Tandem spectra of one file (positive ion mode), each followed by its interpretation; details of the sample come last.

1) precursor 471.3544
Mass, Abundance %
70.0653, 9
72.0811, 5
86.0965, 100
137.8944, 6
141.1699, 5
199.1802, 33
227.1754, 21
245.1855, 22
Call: The ion is C24H47N4O5+. Elutes at 223 s.
Peak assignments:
70.0653: C4H8N+
72.0811: C4H10N+
86.0965: C5H12N+
199.1802: C11H23N2O+
227.1754: C12H23N2O2+
245.1855: C12H25N2O3+

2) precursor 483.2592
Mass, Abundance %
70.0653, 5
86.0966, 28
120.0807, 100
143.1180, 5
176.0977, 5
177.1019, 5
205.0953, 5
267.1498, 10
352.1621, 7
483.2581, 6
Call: C26H35N4O5+; most likely C26H34N4O5 as [M+H]+. No structure assigned. Class: Polypeptides. Elutes at 225 s.
Peak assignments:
70.0653: C4H8N+
86.0966: C5H12N+
120.0807: C8H10N+
143.1180: C7H15N2O+
177.1019: C10H13N2O+
267.1498: C17H19N2O+
483.2581: precursor

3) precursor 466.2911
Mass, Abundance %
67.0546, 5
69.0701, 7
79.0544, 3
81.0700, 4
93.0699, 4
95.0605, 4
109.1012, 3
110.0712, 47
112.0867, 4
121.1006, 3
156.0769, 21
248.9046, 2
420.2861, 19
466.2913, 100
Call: Best ion formula, uncertain: C24H40N3O6+. Elutes at 230 s.
Peak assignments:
67.0546: C5H7+
69.0701: C5H9+
79.0544: C6H7+
81.0700: C6H9+
93.0699: C7H9+
95.0605: C5H7N2+
109.1012: C8H13+
110.0712: C5H8N3+
112.0867: C5H10N3+
121.1006: C9H13+
156.0769: C6H10N3O2+
420.2861: C23H38N3O4+
466.2913: precursor

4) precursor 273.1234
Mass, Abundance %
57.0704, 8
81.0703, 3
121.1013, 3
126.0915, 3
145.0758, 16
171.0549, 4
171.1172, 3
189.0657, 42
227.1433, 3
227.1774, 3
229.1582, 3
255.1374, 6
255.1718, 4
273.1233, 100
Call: C15H17N2O3+; most likely C15H16N2O3 as [M+H]+. No structure assigned. Elutes at 233 s.
Peak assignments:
57.0704: C4H9+
81.0703: C6H9+
121.1013: C9H13+
126.0915: C7H12NO+
145.0758: C9H9N2+
171.0549: C10H7N2O+
171.1172: C13H15+
189.0657: C10H9N2O2+
273.1233: precursor

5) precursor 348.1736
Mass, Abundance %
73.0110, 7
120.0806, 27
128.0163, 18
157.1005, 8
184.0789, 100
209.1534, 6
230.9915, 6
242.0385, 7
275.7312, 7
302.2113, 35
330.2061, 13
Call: No annotation. Elutes at 239 s.

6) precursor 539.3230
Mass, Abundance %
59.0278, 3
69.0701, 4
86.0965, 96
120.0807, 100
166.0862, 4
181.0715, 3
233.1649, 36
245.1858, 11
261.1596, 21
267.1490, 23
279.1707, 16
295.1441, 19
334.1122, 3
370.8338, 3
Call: C30H43N4O5+; most likely C30H42N4O5 as [M+H]+. No structure assigned. Elutes at 246 s.
Peak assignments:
69.0701: C5H9+
86.0965: C5H12N+
120.0807: C8H10N+
166.0862: C9H12NO2+
233.1649: C14H21N2O+
245.1858: C12H25N2O3+
261.1596: C15H21N2O2+
267.1490: C17H19N2O+
279.1707: C15H23N2O3+
295.1441: C18H19N2O2+

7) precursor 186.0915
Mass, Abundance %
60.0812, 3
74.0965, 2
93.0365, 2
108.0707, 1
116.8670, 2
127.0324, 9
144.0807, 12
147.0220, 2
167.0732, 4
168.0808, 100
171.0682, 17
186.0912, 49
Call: C12H12NO+; most likely C12H11NO as [M+H]+. No structure assigned. Elutes at 250 s.
Peak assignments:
144.0807: C10H10N+
168.0808: C12H10N+
171.0682: C11H9NO+•
186.0912: precursor
Candidates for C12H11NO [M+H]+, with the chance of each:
4-(1H-indol-3-yl)but-3-en-2-one, CC(=O)C=Cc1c[nH]c2ccccc12, p=0.25
4-(1H-indol-5-yl)but-3-en-2-one, CC(=O)C=Cc1ccc2[nH]ccc2c1, p=0.04
not listed, p=0.71

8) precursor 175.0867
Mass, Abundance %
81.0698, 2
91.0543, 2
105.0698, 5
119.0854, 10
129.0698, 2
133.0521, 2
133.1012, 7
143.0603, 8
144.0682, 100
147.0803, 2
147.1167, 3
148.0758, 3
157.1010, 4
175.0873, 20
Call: C10H11N2O+; most likely C10H10N2O as [M+H]+. No structure assigned. Elutes at 252 s.
Peak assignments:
105.0698: C8H9+
119.0854: C9H11+
143.0603: C9H7N2+
144.0682: C9H8N2+•
175.0873: precursor

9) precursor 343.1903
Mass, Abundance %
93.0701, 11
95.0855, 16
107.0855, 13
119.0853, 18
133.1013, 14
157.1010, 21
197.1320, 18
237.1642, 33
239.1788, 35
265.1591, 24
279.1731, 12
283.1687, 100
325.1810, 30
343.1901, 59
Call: The ion is C21H27O4+. Elutes at 252 s.
Peak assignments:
93.0701: C7H9+
95.0855: C7H11+
107.0855: C8H11+
119.0853: C9H11+
133.1013: C10H13+
157.1010: C12H13+
197.1320: C15H17+
237.1642: C18H21+
239.1788: C18H23+
265.1591: C19H21O+
283.1687: C19H23O2+
343.1901: precursor

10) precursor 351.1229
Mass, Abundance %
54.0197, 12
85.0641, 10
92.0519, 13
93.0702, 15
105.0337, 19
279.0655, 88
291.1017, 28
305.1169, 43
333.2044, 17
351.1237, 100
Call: The ion is C21H19O5+. Elutes at 258 s.
Peak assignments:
85.0641: C5H9O+
93.0702: C7H9+
105.0337: C7H5O+
279.0655: C17H11O4+
291.1017: C19H15O3+
305.1169: C20H17O3+
351.1237: precursor

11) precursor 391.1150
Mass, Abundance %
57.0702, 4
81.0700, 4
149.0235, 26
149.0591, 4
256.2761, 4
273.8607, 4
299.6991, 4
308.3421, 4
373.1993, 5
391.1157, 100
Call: The ion is C21H20NaO6+. This ion alone may not settle the call. Elutes at 265 s.
Peak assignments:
57.0702: C4H9+
81.0700: C6H9+
149.0235: C8H5O3+
149.0591: C9H9O2+
391.1157: precursor

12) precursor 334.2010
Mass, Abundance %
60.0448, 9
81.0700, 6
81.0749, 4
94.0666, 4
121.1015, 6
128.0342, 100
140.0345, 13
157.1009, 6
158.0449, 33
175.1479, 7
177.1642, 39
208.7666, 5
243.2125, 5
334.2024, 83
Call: Best ion formula, uncertain: C19H28NO4+. Elutes at 288 s.
Peak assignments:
60.0448: C2H6NO+
81.0700: C6H9+
121.1015: C9H13+
128.0342: C5H6NO3+
140.0345: C6H6NO3+
157.1009: C12H13+
158.0449: C6H8NO4+
175.1479: C13H19+
177.1642: C13H21+
334.2024: precursor

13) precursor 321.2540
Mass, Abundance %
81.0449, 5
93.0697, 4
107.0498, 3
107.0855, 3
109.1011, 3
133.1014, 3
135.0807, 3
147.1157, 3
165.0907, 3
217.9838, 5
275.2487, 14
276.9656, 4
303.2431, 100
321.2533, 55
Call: The ion is C19H33N2O2+. Elutes at 300 s.
Peak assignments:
81.0449: C4H5N2+
93.0697: C7H9+
275.2487: C18H31N2+
303.2431: C19H31N2O+
321.2533: precursor

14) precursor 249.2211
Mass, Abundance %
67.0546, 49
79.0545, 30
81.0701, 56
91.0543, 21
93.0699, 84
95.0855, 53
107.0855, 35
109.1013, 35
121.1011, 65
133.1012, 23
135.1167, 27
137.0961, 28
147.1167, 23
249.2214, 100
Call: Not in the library, but it fragments like FA 18:4 offset by -27.9949 = -CO. Formula C17H28O, [M+H]+. The link is tentative. Elutes at 340 s.
Peak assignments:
67.0546: C5H7+
79.0545: C6H7+
81.0701: C6H9+
91.0543: C7H7+
93.0699: C7H9+
95.0855: C7H11+
107.0855: C8H11+
109.1013: C8H13+
121.1011: C9H13+
133.1012: C10H13+
135.1167: C10H15+
147.1167: C11H15+
249.2214: precursor

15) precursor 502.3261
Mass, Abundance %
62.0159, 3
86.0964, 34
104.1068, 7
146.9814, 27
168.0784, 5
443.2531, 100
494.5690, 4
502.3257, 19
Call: C24H50NNaO6P+; most likely C24H50NO6P as [M+Na]+. No structure assigned. Elutes at 351 s.
Peak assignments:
86.0964: C5H12N+
104.1068: C5H14NO+
146.9814: C2H5NaO4P+
443.2531: C21H41NaO6P+
502.3257: precursor

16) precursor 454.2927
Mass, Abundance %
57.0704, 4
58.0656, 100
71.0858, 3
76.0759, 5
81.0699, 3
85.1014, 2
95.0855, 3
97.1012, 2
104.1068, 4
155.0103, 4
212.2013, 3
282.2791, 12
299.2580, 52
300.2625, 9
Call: C21H45NO7P+; most likely C21H44NO7P as [M+H]+. No structure assigned. Class: Glycerophospholipids. Elutes at 354 s.
Peak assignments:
58.0656: C3H8N+
76.0759: C3H10NO+
104.1068: C5H14NO+
155.0103: C3H8O5P+
282.2791: C18H36NO+
299.2580: C18H35O3+
Candidates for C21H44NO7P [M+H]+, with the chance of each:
CCC(C)CCCCCCCCCCC(=O)OCC(O)COP(=O)(O)OCCNC, p=0.14
CCCCCCCCCCCCCCC(=O)OCC(O)COP(=O)(O)OCCNC (in silico), p=0.12
not listed, p=0.74

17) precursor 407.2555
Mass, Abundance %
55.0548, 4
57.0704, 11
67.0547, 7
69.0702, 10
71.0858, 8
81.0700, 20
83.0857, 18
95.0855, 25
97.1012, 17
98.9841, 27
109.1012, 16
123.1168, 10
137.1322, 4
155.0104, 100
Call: The ion is C20H40O6P+. Class: Glycerophospholipids. Elutes at 378 s.
Peak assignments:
55.0548: C4H7+
57.0704: C4H9+
67.0547: C5H7+
69.0702: C5H9+
71.0858: C5H11+
81.0700: C6H9+
83.0857: C6H11+
95.0855: C7H11+
97.1012: C7H13+
98.9841: H4O4P+
109.1012: C8H13+
123.1168: C9H15+
137.1322: C10H17+
155.0104: C3H8O5P+

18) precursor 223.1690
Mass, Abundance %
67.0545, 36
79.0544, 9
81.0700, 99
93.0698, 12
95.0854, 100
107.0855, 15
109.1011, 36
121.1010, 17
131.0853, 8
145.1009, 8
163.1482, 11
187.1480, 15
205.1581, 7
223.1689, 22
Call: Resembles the [M+H-H2O]+ spectrum of FA 17:2;O (m/z 265.2162); the precursor differs by -C3H6. Ion formula C14H23O2+. Treat the relationship as a lead only. Elutes at 382 s.
Peak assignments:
67.0545: C5H7+
79.0544: C6H7+
81.0700: C6H9+
93.0698: C7H9+
95.0854: C7H11+
107.0855: C8H11+
109.1011: C8H13+
121.1010: C9H13+
145.1009: C11H13+
163.1482: C12H19+
187.1480: C14H19+
223.1689: precursor

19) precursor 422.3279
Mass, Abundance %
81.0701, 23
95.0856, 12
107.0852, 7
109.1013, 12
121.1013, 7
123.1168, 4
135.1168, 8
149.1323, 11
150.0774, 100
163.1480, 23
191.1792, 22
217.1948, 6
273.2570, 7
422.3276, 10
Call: C26H40N5+; most likely C26H40N5 as [M]+. No structure assigned. Elutes at 385 s.
Peak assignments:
81.0701: C6H9+
95.0856: C7H11+
107.0852: C8H11+
109.1013: C8H13+
121.1013: C9H13+
123.1168: C9H15+
135.1168: C10H15+
149.1323: C11H17+
150.0774: C6H8N5+
163.1480: C12H19+
191.1792: C14H23+
217.1948: C16H25+
273.2570: C20H33+
422.3276: precursor
Candidates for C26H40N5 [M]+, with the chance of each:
CC(=CC[n+]1cn(C)c2ncnc(N)c21)CCC1(C)C(C)CCC2(C)C(C)=CCCC21, p=0.17
CC(=CCn1c[n+](C)c2ncnc(N)c21)CCC1(C)C2=CCCC(C)(C)C2CCC1C, p=0.13
CC(=CCn1c[n+](C)c2c(N)ncnc21)CCC1(C)C(C)CCC2(C)C(C)=CCCC21, p=0.12
agelasine D, C=C1CCC2C(C)(C)CCCC2(C)C1CCC(C)=CCn1c[n+](C)c2ncnc(N)c21, p=0.07
CC(=CC[N+]1=CN(C)c2nncc(N)c21)CCC1(C)C2=CCCC(C)(C)C2CCC1C, p=0.07
not listed, p=0.44

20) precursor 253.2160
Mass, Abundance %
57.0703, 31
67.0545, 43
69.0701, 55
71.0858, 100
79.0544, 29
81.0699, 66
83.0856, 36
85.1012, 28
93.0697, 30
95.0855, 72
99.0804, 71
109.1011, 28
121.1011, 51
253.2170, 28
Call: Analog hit: FA 18:2;O | [M+H-H2O]+ | delta -26.0157 | -C2H2. That gives C16H29O2+. The formula is firmer than the structure. Elutes at 386 s.
Peak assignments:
57.0703: C4H9+
67.0545: C5H7+
69.0701: C5H9+
71.0858: C5H11+
79.0544: C6H7+
81.0699: C6H9+
83.0856: C6H11+
85.1012: C6H13+
93.0697: C7H9+
95.0855: C7H11+
99.0804: C6H11O+
109.1011: C8H13+
121.1011: C9H13+
253.2170: precursor

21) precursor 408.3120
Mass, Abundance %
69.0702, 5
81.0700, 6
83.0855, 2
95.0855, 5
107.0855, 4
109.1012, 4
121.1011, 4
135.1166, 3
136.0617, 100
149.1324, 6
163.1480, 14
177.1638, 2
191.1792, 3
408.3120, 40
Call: C25H38N5+; most likely C25H37N5 as [M+H]+. No structure assigned. Elutes at 387 s.
Peak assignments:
69.0702: C5H9+
81.0700: C6H9+
95.0855: C7H11+
109.1012: C8H13+
136.0617: C5H6N5+
149.1324: C11H17+
163.1480: C12H19+
408.3120: precursor
Candidates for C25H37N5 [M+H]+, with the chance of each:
C=C1CCC2C(C)(C)CCCC2(C)C1CCC(C)=CCn1cnc2ncnc(N)c21 (in silico), p=0.07
CC(C)=CCCC(C)=CCCC(C)=CCCC(C)=CCn1cnc2ncnc(N)c21, p=0.05
CC(=CCn1cnc2ncnc(N)c21)CCC1(C)C(C)CCC2(C)C(C)=CCCC21 (in silico), p=0.04
CC(=CCn1cnc2ncnc(N)c21)CCC1(C)C2=CCCC(C)(C)C2CCC1C (in silico), p=0.03
not listed, p=0.81

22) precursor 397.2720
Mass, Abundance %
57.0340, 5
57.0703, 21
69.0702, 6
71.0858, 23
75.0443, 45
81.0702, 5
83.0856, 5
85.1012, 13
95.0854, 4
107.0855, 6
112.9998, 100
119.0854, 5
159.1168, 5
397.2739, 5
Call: C19H42O6P+; most likely C19H41O6P as [M+H]+. No structure assigned. Class: Glycerophospholipids. Elutes at 403 s.
Peak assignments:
57.0340: C3H5O+
57.0703: C4H9+
69.0702: C5H9+
71.0858: C5H11+
75.0443: C3H7O2+
81.0702: C6H9+
83.0856: C6H11+
85.1012: C6H13+
107.0855: C8H11+
112.9998: CH6O4P+
119.0854: C9H11+
159.1168: C12H15+
397.2739: precursor
Candidates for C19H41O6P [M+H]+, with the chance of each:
CCCCCCCCCCCCCCCOCC(O)COP(=O)(O)OC (in silico), p=0.13
not listed, p=0.87

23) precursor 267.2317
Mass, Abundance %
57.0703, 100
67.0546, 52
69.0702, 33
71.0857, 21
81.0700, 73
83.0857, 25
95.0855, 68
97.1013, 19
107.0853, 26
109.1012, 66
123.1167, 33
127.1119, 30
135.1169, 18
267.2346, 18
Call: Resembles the [M+H-2H2O]+ spectrum of 8-hydroxy-8-(3-octyloxiran-2-yl)octanoic acid (CCCCCCCCC1OC1C(O)CCCCCCC(=O)O, m/z 279.2319); the precursor differs by -C. Ion formula C17H31O2+. The formula is firmer than the structure. Elutes at 411 s.
Peak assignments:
57.0703: C4H9+
67.0546: C5H7+
69.0702: C5H9+
71.0857: C5H11+
81.0700: C6H9+
83.0857: C6H11+
95.0855: C7H11+
97.1013: C7H13+
107.0853: C8H11+
109.1012: C8H13+
123.1167: C9H15+
135.1169: C10H15+
267.2346: precursor

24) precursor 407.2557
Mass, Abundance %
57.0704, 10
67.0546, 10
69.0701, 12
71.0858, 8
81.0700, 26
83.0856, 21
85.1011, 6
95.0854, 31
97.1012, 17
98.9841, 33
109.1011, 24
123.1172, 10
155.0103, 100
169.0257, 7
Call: The ion is C20H40O6P+. Class: Glycerophospholipids. Elutes at 414 s.
Peak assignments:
57.0704: C4H9+
67.0546: C5H7+
69.0701: C5H9+
71.0858: C5H11+
81.0700: C6H9+
83.0856: C6H11+
85.1011: C6H13+
95.0854: C7H11+
97.1012: C7H13+
98.9841: H4O4P+
109.1011: C8H13+
123.1172: C9H15+
155.0103: C3H8O5P+
169.0257: C4H10O5P+

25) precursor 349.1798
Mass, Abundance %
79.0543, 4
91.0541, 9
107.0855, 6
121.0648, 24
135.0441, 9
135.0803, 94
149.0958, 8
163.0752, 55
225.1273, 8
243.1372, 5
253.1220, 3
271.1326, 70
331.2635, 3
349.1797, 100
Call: The ion is C23H25O3+. Elutes at 444 s.
Peak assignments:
91.0541: C7H7+
107.0855: C8H11+
121.0648: C8H9O+
135.0441: C8H7O2+
135.0803: C9H11O+
149.0958: C10H13O+
163.0752: C10H11O2+
225.1273: C16H17O+
243.1372: C16H19O2+
271.1326: C17H19O3+
349.1797: precursor

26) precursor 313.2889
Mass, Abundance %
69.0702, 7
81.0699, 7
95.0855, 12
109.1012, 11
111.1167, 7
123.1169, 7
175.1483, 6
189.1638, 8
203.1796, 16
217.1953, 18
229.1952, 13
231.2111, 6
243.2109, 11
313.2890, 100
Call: Best ion formula, uncertain: C23H37+. Elutes at 457 s.
Peak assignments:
69.0702: C5H9+
81.0699: C6H9+
95.0855: C7H11+
109.1012: C8H13+
111.1167: C8H15+
123.1169: C9H15+
175.1483: C13H19+
189.1638: C14H21+
203.1796: C15H23+
217.1953: C16H25+
229.1952: C17H25+
231.2111: C17H27+
243.2109: C18H27+
313.2890: precursor

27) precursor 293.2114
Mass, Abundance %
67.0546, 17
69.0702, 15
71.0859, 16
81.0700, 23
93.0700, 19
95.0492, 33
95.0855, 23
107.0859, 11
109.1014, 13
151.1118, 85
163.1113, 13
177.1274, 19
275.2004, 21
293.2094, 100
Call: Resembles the [M+H]+ spectrum of FA 18:3;O (m/z 295.2268); the precursor differs by -H2. Formula C18H28O3, [M+H]+. The link is tentative. Elutes at 467 s.
Peak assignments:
67.0546: C5H7+
69.0702: C5H9+
71.0859: C5H11+
81.0700: C6H9+
93.0700: C7H9+
95.0492: C6H7O+
95.0855: C7H11+
107.0859: C8H11+
109.1014: C8H13+
151.1118: C10H15O+
163.1113: C11H15O+
177.1274: C12H17O+
275.2004: C18H27O2+
293.2094: precursor

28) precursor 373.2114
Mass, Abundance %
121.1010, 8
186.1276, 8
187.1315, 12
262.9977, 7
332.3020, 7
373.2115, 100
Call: Unassigned. Elutes at 468 s.

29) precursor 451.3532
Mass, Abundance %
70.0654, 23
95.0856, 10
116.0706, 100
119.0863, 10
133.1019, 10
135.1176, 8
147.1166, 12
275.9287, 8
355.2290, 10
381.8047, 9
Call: The ion is C26H47N2O4+. Elutes at 469 s.
Peak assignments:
70.0654: C4H8N+
95.0856: C7H11+
116.0706: C5H10NO2+
119.0863: C9H11+
133.1019: C10H13+
135.1176: C10H15+
147.1166: C11H15+
Candidates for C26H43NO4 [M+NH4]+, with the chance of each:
Glycolithocholic acid, CC(CCC(=O)NCC(=O)O)C1CCC2C3CCC4CC(O)CCC4(C)C3CCC12C, p=0.06
not listed, p=0.94

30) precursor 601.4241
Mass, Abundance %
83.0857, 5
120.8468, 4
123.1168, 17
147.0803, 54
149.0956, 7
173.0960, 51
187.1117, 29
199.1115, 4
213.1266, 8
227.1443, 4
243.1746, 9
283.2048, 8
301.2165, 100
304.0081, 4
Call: The ion is C40H57O4+. Class: Prenol lipids. Elutes at 488 s.
Peak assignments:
83.0857: C6H11+
123.1168: C9H15+
147.0803: C10H11O+
149.0956: C10H13O+
173.0960: C12H13O+
187.1117: C13H15O+
199.1115: C14H15O+
213.1266: C15H17O+
243.1746: C17H23O+
283.2048: C20H27O+
301.2165: C20H29O2+

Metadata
Source given for the study: environmental samples
Mass spectrometer: Q Exactive
Study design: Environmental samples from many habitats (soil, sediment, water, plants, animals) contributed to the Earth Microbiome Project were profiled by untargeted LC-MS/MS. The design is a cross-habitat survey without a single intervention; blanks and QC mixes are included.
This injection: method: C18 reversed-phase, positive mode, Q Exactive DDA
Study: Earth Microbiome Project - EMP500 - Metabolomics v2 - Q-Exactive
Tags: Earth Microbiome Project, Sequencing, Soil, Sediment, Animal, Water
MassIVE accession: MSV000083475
